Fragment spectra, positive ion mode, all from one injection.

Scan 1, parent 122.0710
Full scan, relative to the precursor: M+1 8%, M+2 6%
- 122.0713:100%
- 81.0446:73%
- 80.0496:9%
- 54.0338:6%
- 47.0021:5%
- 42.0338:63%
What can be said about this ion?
The ion is C6H8N3+. Elutes at 5.4 min. Energy setting: 50.
Fragment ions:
42.0338 C2H4N+ (loss of C4H4N2)
54.0338 C3H4N+ (loss of C3H4N2)
80.0496 C5H6N+ (loss of CH2N2)
81.0446 C4H5N2+ (loss of C2H3N)
122.0713 C6H8N3+ (precursor)

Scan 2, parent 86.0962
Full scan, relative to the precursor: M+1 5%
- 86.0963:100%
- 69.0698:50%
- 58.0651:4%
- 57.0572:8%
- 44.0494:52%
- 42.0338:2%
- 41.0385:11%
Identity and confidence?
The ion is C5H12N+. Elutes at 5.4 min. Energy setting: 50.
Fragment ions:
41.0385 C3H5+ (loss of C2H7N)
42.0338 C2H4N+ (loss of C3H8)
44.0494 C2H6N+ (loss of C3H6)
58.0651 C3H8N+ (loss of C2H4)
69.0698 C5H9+ (loss of NH3)
86.0963 C5H12N+ (precursor)

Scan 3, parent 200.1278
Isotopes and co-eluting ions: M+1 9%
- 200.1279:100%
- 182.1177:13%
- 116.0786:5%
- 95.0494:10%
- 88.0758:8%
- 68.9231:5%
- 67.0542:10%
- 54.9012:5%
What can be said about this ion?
The ion is C10H18NO3+. Elutes at 5.4 min. Energy setting: 50.
Fragment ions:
67.0542 C5H7+
88.0758 C4H10NO+
95.0494 C6H7O+
182.1177 C10H16NO2+ (loss of H2O)
200.1279 C10H18NO3+ (precursor)

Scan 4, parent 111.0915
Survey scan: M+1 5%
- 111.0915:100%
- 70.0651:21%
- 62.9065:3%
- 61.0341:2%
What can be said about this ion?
The ion is C6H11N2+. Elutes at 5.4 min. Energy setting: 50.
Fragment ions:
70.0651 C4H8N+ (loss of C2H3N)
111.0915 C6H11N2+ (precursor)

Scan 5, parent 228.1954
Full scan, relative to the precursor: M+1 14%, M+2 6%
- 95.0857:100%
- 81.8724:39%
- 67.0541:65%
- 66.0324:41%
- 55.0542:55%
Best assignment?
The ion is C13H26NO2+. Elutes at 5.4 min. Energy setting: 50.
Fragment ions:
55.0542 C4H7+
67.0541 C5H7+
95.0857 C7H11+

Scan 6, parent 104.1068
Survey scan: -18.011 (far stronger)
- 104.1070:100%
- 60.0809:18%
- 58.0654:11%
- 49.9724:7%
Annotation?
The ion is C5H14NO+. Elutes at 5.4 min. Energy setting: 50.
Fragment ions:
58.0654 C3H8N+ (loss of C2H6O)
60.0809 C3H10N+ (loss of C2H4O)
104.1070 C5H14NO+ (precursor)

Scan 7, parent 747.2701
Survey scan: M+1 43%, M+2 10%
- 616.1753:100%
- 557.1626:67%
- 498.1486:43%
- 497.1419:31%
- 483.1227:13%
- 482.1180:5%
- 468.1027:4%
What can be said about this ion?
Formula only (level 4): C33H37F3N8O9, [M+H]+. Elutes at 5.4 min. Energy setting: 50.

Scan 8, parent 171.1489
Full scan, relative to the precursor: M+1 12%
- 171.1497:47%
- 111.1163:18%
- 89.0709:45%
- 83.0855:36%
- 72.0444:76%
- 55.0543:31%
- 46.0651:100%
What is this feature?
Best structure, with high confidence: 3-Cyclohexyl-1,1-dimethylurea, CN(C)C(=O)NC1CCCCC1 (C9H18N2O, [M+H]+). Elutes at 5.4 min. Energy setting: 50.
Structure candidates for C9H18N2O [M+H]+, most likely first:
3-Cyclohexyl-1,1-dimethylurea, CN(C)C(=O)NC1CCCCC1 0.92
not listed 0.08
Fragment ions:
46.0651 C2H8N+
55.0543 C4H7+
72.0444 C3H6NO+ (loss of C6H13N)
83.0855 C6H11+ (*C1CCCCC1)
89.0709 C3H9N2O+ (loss of C6H10)
111.1163 C8H15+ (loss of CH4N2O)
171.1497 C9H19N2O+ (precursor)

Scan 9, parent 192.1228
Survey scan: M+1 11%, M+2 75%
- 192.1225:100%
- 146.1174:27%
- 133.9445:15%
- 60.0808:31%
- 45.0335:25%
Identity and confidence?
The ion is C8H18NO4+. Elutes at 5.4 min. Energy setting: 50.
Fragment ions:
45.0335 C2H5O+
60.0808 C3H10N+
146.1174 C7H16NO2+ (loss of CH2O2)
192.1225 C8H18NO4+ (precursor)

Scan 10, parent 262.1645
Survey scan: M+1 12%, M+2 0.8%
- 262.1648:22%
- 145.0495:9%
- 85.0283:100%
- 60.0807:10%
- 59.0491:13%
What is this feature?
acylcarnitine; CAR 5:0;O; C12H23NO5; [M+H]+. Elutes at 5.4 min. Energy setting: 50.
Fragment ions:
59.0491 C3H7O+
60.0807 C3H10N+
85.0283 C4H5O2+
145.0495 C6H9O4+
262.1648 C12H24NO5+ (precursor)

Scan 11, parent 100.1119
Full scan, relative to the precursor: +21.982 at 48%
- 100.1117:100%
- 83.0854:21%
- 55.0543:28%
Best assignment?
The ion is C6H14N+. Elutes at 5.4 min. Energy setting: 50.
Fragment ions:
55.0543 C4H7+ (loss of C2H7N)
83.0854 C6H11+ (loss of NH3)
100.1117 C6H14N+ (precursor)

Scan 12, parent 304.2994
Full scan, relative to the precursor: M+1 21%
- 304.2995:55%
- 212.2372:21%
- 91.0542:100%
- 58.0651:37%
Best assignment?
Benzododecinium, CCCCCCCCCCCC[N+](C)(C)Cc1ccccc1 or a close isomer (C21H38N, [M]+). Elutes at 5.4 min. Energy setting: 50.
Structure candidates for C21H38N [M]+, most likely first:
Benzododecinium, CCCCCCCCCCCC[N+](C)(C)Cc1ccccc1 0.97
not listed 0.03
Fragment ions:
58.0651 C3H8N+
91.0542 C7H7+
212.2372 C14H30N+ (loss of C7H8)
304.2995 C21H38N+ (precursor)

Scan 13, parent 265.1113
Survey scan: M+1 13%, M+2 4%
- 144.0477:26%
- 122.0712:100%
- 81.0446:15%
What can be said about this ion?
[M]+ of Thiamine (C12H17N4OS); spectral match. Cc1ncc(C[n+]2csc(CCO)c2C)c(=N)[nH]1. Elutes at 5.5 min. Energy setting: 50.
Fragment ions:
81.0446 C4H5N2+
122.0712 C6H8N3+ (*Cc1cnc(C)[nH]c1=N)
144.0477 C6H10NOS+

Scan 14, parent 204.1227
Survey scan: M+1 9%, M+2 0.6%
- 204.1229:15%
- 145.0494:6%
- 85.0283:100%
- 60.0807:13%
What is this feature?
The ion is C9H18NO4+. Elutes at 5.5 min. Energy setting: 50.
Fragment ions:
60.0807 C3H10N+
85.0283 C4H5O2+
145.0494 C6H9O4+ (loss of C3H9N)
204.1229 C9H18NO4+ (precursor)

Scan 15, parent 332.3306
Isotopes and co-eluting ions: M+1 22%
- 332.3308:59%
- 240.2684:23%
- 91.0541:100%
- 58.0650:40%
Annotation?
The ion is C23H42N+. Elutes at 5.5 min. Energy setting: 50.
Fragment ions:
58.0650 C3H8N+
91.0541 C7H7+
240.2684 C16H34N+ (loss of C7H8)
332.3308 C23H42N+ (precursor)

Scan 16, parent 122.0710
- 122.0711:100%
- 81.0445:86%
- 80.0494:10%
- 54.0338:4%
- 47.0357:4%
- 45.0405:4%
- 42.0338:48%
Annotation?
The ion is C6H8N3+. Elutes at 5.5 min. Energy setting: 50.
Fragment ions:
42.0338 C2H4N+ (loss of C4H4N2)
54.0338 C3H4N+ (loss of C3H4N2)
80.0494 C5H6N+ (loss of CH2N2)
81.0445 C4H5N2+ (loss of C2H3N)
122.0711 C6H8N3+ (precursor)

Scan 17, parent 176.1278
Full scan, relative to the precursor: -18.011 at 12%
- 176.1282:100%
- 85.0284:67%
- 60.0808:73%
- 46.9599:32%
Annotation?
The ion is C8H18NO3+. Elutes at 5.5 min. Energy setting: 50.
Fragment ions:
60.0808 C3H10N+
85.0284 C4H5O2+ (loss of C4H13NO)
176.1282 C8H18NO3+ (precursor)

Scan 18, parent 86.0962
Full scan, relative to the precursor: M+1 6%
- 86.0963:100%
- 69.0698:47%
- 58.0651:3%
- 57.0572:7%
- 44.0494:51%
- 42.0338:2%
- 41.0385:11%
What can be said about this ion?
The ion is C5H12N+. Possibly formed in the source. Elutes at 5.5 min. Energy setting: 50.
Fragment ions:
41.0385 C3H5+ (loss of C2H7N)
42.0338 C2H4N+ (loss of C3H8)
44.0494 C2H6N+ (loss of C3H6)
58.0651 C3H8N+ (loss of C2H4)
69.0698 C5H9+ (loss of NH3)
86.0963 C5H12N+ (precursor)

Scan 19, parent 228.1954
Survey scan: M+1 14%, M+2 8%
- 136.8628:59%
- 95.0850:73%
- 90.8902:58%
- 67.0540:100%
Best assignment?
The ion is C13H26NO2+. Elutes at 5.5 min. Energy setting: 50.
Fragment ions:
67.0540 C5H7+
95.0850 C7H11+

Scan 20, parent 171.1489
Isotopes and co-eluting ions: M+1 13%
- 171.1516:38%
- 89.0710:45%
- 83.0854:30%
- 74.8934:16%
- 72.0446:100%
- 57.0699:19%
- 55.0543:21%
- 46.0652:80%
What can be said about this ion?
Best structure, with high confidence: 3-Cyclohexyl-1,1-dimethylurea, CN(C)C(=O)NC1CCCCC1 (C9H18N2O, [M+H]+). Likely class: Organic carbonic acids and derivatives. Elutes at 5.5 min. Energy setting: 50.
Structure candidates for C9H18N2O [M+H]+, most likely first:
3-Cyclohexyl-1,1-dimethylurea, CN(C)C(=O)NC1CCCCC1 0.92
not listed 0.08
Fragment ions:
46.0652 C2H8N+
55.0543 C4H7+
57.0699 C4H9+
72.0446 C3H6NO+ (loss of C6H13N)
83.0854 C6H11+ (*C1CCCCC1)
89.0710 C3H9N2O+ (loss of C6H10)

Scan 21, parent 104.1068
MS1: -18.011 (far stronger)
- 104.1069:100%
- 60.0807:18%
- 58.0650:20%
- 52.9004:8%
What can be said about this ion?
The ion is C5H14NO+. Elutes at 5.5 min. Energy setting: 50.
Fragment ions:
58.0650 C3H8N+ (loss of C2H6O)
60.0807 C3H10N+ (loss of C2H4O)
104.1069 C5H14NO+ (precursor)

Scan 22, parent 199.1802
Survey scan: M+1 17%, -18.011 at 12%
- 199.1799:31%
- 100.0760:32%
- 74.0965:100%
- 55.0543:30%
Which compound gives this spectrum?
C11H23N2O+; most likely C11H22N2O as [M+H]+. No structure assigned. Likely class: Organic carbonic acids and derivatives. Elutes at 5.5 min. Energy setting: 50.
Structure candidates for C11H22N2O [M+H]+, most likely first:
3-cyclohexyl-1,1-diethylurea, CCN(CC)C(=O)NC1CCCCC1 0.20
not listed 0.80
Fragment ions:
55.0543 C4H7+
74.0965 C4H12N+
100.0760 C5H10NO+ (loss of C6H13N)
199.1799 C11H23N2O+ (precursor)

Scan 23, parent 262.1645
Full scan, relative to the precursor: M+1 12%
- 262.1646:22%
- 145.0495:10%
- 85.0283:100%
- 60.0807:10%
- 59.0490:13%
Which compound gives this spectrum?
CAR 5:0;O, C12H23NO5, [M+H]+; acylcarnitine by its class-specific fragments. Elutes at 5.5 min. Energy setting: 50.
Fragment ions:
59.0490 C3H7O+
60.0807 C3H10N+
85.0283 C4H5O2+
145.0495 C6H9O4+
262.1646 C12H24NO5+ (precursor)

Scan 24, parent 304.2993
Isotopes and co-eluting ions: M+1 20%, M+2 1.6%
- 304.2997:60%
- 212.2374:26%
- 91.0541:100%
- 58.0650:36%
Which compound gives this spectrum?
Benzododecinium, CCCCCCCCCCCC[N+](C)(C)Cc1ccccc1 or a close isomer (C21H38N, [M]+). Elutes at 5.5 min. Energy setting: 50.
Structure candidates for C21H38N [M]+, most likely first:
Benzododecinium, CCCCCCCCCCCC[N+](C)(C)Cc1ccccc1 0.97
not listed 0.03
Fragment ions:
58.0650 C3H8N+
91.0541 C7H7+
212.2374 C14H30N+ (loss of C7H8)
304.2997 C21H38N+ (precursor)

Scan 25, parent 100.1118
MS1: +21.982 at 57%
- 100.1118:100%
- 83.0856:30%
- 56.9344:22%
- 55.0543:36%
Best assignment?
The ion is C6H14N+. Elutes at 5.5 min. Energy setting: 50.
Fragment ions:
55.0543 C4H7+ (loss of C2H7N)
83.0856 C6H11+ (loss of NH3)
100.1118 C6H14N+ (precursor)

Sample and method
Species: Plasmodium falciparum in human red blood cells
Acquired on: Thermo Orbitrap Exploris 240
Time: 12 h
Strain: PfD7-GFP
Dose: 41 µM
Material: red blood cells
Health: infected
Run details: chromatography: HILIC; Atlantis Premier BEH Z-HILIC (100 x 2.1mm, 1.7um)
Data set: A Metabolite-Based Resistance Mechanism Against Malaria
